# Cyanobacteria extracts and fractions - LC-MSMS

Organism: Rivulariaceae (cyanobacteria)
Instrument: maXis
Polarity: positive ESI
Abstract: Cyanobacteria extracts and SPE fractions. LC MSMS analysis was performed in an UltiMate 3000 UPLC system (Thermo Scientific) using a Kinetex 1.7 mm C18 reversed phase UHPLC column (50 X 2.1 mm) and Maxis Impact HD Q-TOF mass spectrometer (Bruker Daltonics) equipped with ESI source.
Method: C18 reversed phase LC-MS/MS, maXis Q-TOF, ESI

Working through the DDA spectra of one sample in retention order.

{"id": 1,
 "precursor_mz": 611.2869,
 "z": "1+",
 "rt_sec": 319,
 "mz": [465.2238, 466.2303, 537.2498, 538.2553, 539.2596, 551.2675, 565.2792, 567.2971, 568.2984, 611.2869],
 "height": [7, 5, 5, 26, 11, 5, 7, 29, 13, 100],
 "label": ["C28H33O6+ (loss of C7H6N4)", "", "C32H33N4O4+ (loss of C3H6O2)", "C34H36NO5+ (loss of CH3N3O)", "", "C33H35N4O4+ (loss of C2H4O2)", "C34H37N4O4+ (loss of CH2O2)", "C34H39N4O4+ (loss of CO2)", "", "precursor"]}
C35H39N4O6+; most likely C35H38N4O6 as [M+H]+. No structure assigned. Class: Tetrapyrroles and derivatives. (p = 0.96)

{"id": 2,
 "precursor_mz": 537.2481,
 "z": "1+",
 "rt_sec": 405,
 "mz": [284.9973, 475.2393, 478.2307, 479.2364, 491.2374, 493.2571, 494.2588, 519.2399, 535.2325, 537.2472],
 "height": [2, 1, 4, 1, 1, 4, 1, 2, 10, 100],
 "label": ["", "", "C23H28N9O3+ (loss of C2H2FN)", "", "", "C24H30FN10O+ (loss of CO2)", "", "C25H28FN10O2+ (loss of H2O)", "", "precursor"]}
Ion C25H30FN10O3+; neutral C25H29FN10O3, RDBE 16; structure open.
